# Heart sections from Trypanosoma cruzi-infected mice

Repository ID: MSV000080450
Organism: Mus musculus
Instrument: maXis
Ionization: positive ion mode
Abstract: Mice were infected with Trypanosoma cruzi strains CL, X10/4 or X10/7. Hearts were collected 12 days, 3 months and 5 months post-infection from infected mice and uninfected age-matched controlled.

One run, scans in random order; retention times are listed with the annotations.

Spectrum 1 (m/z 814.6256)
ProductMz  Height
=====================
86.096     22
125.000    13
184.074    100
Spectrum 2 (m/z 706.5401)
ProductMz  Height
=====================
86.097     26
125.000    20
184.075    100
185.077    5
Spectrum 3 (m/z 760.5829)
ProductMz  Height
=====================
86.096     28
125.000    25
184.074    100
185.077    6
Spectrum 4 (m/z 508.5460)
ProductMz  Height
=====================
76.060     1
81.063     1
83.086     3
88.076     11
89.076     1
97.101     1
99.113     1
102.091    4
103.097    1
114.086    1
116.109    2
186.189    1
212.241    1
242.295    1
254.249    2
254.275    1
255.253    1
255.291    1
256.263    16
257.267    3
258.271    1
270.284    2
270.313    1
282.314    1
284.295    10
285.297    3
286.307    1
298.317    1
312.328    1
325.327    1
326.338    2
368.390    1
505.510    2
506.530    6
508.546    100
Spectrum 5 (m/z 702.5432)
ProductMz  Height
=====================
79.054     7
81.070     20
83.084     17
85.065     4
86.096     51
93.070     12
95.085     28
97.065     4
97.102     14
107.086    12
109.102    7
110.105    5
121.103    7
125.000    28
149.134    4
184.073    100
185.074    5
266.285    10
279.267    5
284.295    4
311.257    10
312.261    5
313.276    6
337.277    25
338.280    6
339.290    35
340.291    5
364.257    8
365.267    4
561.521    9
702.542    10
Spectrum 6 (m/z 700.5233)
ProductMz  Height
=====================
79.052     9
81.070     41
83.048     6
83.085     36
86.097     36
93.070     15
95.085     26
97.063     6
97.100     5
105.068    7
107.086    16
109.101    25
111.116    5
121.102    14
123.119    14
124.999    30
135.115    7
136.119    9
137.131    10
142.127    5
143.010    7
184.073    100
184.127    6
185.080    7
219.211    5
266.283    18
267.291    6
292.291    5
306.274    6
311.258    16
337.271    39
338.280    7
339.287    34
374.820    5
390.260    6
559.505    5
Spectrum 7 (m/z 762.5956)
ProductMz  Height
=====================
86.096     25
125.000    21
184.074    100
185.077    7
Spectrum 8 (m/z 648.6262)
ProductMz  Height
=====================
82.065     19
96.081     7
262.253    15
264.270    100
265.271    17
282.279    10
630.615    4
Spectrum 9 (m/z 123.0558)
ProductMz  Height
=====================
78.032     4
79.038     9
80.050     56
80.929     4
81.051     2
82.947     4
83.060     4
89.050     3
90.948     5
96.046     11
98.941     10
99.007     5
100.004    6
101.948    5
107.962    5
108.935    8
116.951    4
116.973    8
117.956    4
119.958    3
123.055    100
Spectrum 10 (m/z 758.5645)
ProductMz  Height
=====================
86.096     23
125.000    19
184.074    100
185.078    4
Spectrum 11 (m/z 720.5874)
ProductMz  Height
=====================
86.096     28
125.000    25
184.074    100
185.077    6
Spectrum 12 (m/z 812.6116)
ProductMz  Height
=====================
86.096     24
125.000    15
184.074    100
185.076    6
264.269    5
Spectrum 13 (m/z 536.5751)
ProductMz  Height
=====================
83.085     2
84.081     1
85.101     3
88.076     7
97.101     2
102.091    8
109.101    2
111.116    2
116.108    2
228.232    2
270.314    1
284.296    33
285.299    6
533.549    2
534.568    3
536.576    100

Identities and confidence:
1 (814.6256): Likely formula C46H88NO8P ([M+H]+, ion C46H89NO8P+). tR 7.6 min.
Peak assignments: m/z 86.096 C5H12N+
2 (706.5401): Likely formula C38H76NO8P ([M+H]+, ion C38H77NO8P+). tR 8.8 min.
Peak assignments: m/z 86.097 C5H12N+
3 (760.5829): The ion is C42H83NO8P+. tR 7.3 min.
Peak assignments: m/z 86.096 C5H12N+
4 (508.5460): Likely formula C34H69NO ([M+H]+, ion C34H70NO+). tR 7.3 min.
Peak assignments: m/z 508.546 C34H70NO+ precursor; m/z 368.390 C24H50NO+; m/z 312.328 C20H42NO+; m/z 284.295 C18H38NO+; m/z 282.314 C19H40N+; m/z 270.313 C18H40N+; m/z 256.263 C16H34NO+; m/z 254.249 C16H32NO+; m/z 116.109 C6H14NO+; m/z 102.091 C5H12NO+; m/z 97.101 C7H13+; m/z 88.076 C4H10NO+; m/z 83.086 C6H11+
Chance of each structure for C34H69NO [M+H]+: N-octadecylhexadecanamide, CCCCCCCCCCCCCCCCCCNC(=O)CCCCCCCCCCCCCCC, p=51%; N-hexadecyloctadecanamide, CCCCCCCCCCCCCCCCCC(=O)NCCCCCCCCCCCCCCCC, p=10%; other, p=39%
5 (702.5432): The ion is C39H77NO7P+. tR 7.5 min.
Peak assignments: m/z 702.542 C39H77NO7P+ precursor; m/z 365.267 C22H37O4+; m/z 339.290 C21H39O3+; m/z 337.277 C21H37O3+; m/z 313.276 C19H37O3+; m/z 311.257 C19H35O3+; m/z 284.295 C18H38NO+; m/z 279.267 C19H35O+; m/z 266.285 C18H36N+; m/z 149.134 C11H17+; m/z 121.103 C9H13+; m/z 109.102 C8H13+; m/z 107.086 C8H11+; m/z 97.102 C7H13+; m/z 97.065 C6H9O+; m/z 95.085 C7H11+; m/z 93.070 C7H9+; m/z 86.096 C5H12N+; m/z 85.065 C5H9O+; m/z 83.084 C6H11+; m/z 81.070 C6H9+; m/z 79.054 C6H7+
6 (700.5233): The ion is C39H75NO7P+. tR 8.0 min.
Peak assignments: m/z 339.287 C21H39O3+; m/z 338.280 C17H41NO3P+; m/z 337.271 C21H37O3+; m/z 311.258 C19H35O3+; m/z 266.283 C18H36N+; m/z 219.211 C16H27+; m/z 185.080 C9H13O4+; m/z 143.010 C2H8O5P+; m/z 135.115 C10H15+; m/z 121.102 C9H13+; m/z 111.116 C8H15+; m/z 109.101 C8H13+; m/z 107.086 C8H11+; m/z 97.100 C7H13+; m/z 95.085 C7H11+; m/z 93.070 C7H9+; m/z 86.097 C5H12N+; m/z 83.085 C6H11+; m/z 83.048 C5H7O+; m/z 81.070 C6H9+
7 (762.5956): [M+H]+ of PC 34:0, C42H84NO8P. tR 7.7 min.
Peak assignments: m/z 86.096 C5H12N+
8 (648.6262): [M+H]+ of Cer 42:2;O2, C42H81NO3. tR 7.2 min.
Peak assignments: m/z 630.615 C42H80NO2+; m/z 282.279 C18H36NO+; m/z 264.270 C18H34N+; m/z 262.253 C18H32N+; m/z 96.081 C6H10N+; m/z 82.065 C5H8N+
9 (123.0558): Likely formula C6H6N2O ([M+H]+, ion C6H7N2O+). tR 9.0 min.
Peak assignments: m/z 123.055 C6H7N2O+ precursor; m/z 96.046 C5H6NO+; m/z 80.050 C5H6N+; m/z 78.032 C5H4N+
Chance of each structure for C6H6N2O [M+H]+: Nicotinamide, NC(=O)c1cccnc1, p=33%; Isonicotinamide, NC(=O)c1ccncc1, p=14%; 4H-pyrrolo[1,2-e][1,2,5]oxadiazine, C1=NOc2cccn2C1, p=3%; other, p=50%
10 (758.5645): [M+H]+ of PC 34:2, C42H80NO8P. tR 7.7 min.
Peak assignments: m/z 86.096 C5H12N+
11 (720.5874): The ion is C40H83NO7P+. Likely class: Glycerophospholipids. tR 7.1 min.
Peak assignments: m/z 86.096 C5H12N+
12 (812.6116): [M+H]+ of PC 38:3, C46H86NO8P. tR 7.4 min.
Peak assignments: m/z 264.269 C18H34N+; m/z 86.096 C5H12N+
13 (536.5751): Likely formula C36H73NO ([M+H]+, ion C36H74NO+). tR 7.8 min.
Peak assignments: m/z 536.576 C36H74NO+ precursor; m/z 284.296 C18H38NO+; m/z 270.314 C18H40N+; m/z 228.232 C14H30NO+; m/z 116.108 C6H14NO+; m/z 111.116 C8H15+; m/z 109.101 C8H13+; m/z 102.091 C5H12NO+; m/z 97.101 C7H13+; m/z 88.076 C4H10NO+; m/z 85.101 C6H13+; m/z 84.081 C5H10N+; m/z 83.085 C6H11+
Chance of each structure for C36H73NO [M+H]+: N-octadecyloctadecanamide, CCCCCCCCCCCCCCCCCCNC(=O)CCCCCCCCCCCCCCCCC, p=51%; CCCCCCCCCCCCCCCCCCNC(=O)CCCCCCCCCCCCCCC(C)C (in silico), p=3%; other, p=46%
